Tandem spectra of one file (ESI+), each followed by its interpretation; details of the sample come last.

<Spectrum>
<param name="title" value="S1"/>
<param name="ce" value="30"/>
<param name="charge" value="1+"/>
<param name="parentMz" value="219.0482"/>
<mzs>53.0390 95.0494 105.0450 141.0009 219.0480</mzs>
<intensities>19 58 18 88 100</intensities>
<ann>"C4H5+" "C6H7O+" "" "C6H5O2S+ (C6H6 lost)" "C12H11O2S+ (precursor)"</ann>
</Spectrum>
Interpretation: C12H11O2S+; most likely C12H10O2S as [M+H]+. No structure assigned. Likely class: Benzene and substituted derivatives. tR 11.1 min.
Possible structures for C12H10O2S [M+H]+ (probability): Diphenylsulfone, O=S(=O)(c1ccccc1)c1ccccc1: 47% | not listed: 53%

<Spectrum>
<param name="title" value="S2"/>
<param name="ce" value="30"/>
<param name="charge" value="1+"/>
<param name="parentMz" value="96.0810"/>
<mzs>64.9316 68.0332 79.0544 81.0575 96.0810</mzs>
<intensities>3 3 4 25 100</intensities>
<ann>"" "" "C6H7+ (NH3 lost)" "" "C6H10N+ (precursor)"</ann>
</Spectrum>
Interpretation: C6H10N+; most likely C6H9N as [M+H]+. No structure assigned. tR 11.1 min.
Possible structures for C6H9N [M+H]+ (probability): 2,5-Dimethyl-1H-pyrrole, Cc1ccc(C)[nH]1: 47% | 2,4-dimethyl-1H-pyrrole, Cc1c[nH]c(C)c1: 6% | 2,3-dimethyl-1H-pyrrole, Cc1cc[nH]c1C: 5% | 3,4-dimethyl-1H-pyrrole, Cc1c[nH]cc1C: 3% | not listed: 39%

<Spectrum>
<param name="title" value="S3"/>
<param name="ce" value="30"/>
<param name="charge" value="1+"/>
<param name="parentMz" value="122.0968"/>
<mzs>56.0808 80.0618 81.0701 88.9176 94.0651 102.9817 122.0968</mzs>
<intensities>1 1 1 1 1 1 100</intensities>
<ann>"" "" "C6H9+ (C2H3N lost)" "" "C6H8N+ (C2H4 lost)" "" "C8H12N+ (precursor)"</ann>
</Spectrum>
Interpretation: The ion is C8H12N+. tR 11.1 min.

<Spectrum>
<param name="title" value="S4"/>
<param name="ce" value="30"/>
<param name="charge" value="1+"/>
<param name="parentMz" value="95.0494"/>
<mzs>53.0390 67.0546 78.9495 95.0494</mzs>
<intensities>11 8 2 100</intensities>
<ann>"C4H5+ (C2H2O lost)" "C5H7+ (CO lost)" "" "C6H7O+ (precursor)"</ann>
</Spectrum>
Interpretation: The ion is C6H7O+. tR 11.1 min.
Possible structures (probability): Phenol, Oc1ccccc1 as [M+H]+: 21% | hex-3-en-5-yn-2-one, C#CC=CC(C)=O as [M+H]+: 10% | bicyclo[2.2.0]hex-5-en-2-one, O=C1CC2C=CC12 as [M+H]+: 7% | 2-methylpyrylium, Cc1cccc[o+]1 as [M]+: 4% | not listed: 58%

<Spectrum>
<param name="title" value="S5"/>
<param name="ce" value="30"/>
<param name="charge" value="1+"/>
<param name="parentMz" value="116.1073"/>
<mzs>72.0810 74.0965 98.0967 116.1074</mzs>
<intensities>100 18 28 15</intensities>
<ann>"C4H10N+ (C2H4O lost)" "C4H12N+ (C2H2O lost)" "C6H12N+ (H2O lost)" "C6H14NO+ (precursor)"</ann>
</Spectrum>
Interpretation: The ion is C6H14NO+. tR 11.1 min.

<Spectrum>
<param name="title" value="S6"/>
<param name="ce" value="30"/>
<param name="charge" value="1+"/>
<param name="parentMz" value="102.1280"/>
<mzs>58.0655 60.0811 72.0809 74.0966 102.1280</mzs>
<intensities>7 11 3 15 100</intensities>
<ann>"C3H8N+ (C3H8 lost)" "C3H10N+ (C3H6 lost)" "C4H10N+ (C2H6 lost)" "C4H12N+ (C2H4 lost)" "C6H16N+ (precursor)"</ann>
</Spectrum>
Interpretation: The ion is C6H16N+. Likely class: Organonitrogen compounds. tR 11.1 min.

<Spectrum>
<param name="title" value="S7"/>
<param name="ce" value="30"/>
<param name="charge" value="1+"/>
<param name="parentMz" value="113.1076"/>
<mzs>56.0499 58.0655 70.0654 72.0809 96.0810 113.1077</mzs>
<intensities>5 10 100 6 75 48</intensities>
<ann>"C3H6N+ (C3H7N lost)" "C3H8N+ (C3H5N lost)" "C4H8N+ (C2H5N lost)" "C4H10N+ (C2H3N lost)" "C6H10N+ (NH3 lost)" "C6H13N2+ (precursor)"</ann>
</Spectrum>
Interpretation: The ion is C6H13N2+. tR 11.1 min.

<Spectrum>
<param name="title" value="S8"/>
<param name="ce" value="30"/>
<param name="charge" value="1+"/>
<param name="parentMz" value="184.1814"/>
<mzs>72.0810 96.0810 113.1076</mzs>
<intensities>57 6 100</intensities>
<ann>"C4H10N+" "C6H10N+ (C4H12N2 lost)" "C6H13N2+ (C4H9N lost)"</ann>
</Spectrum>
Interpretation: The ion is C10H22N3+. tR 11.1 min.

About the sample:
Source: Homo sapiens
Mass spectrometer: Thermo Q Exactive Plus Orbitrap
Sample: time: time point 7; method: HILIC, positive mode; material: jejunum lumen supernatant; factor: Time point 7
Study: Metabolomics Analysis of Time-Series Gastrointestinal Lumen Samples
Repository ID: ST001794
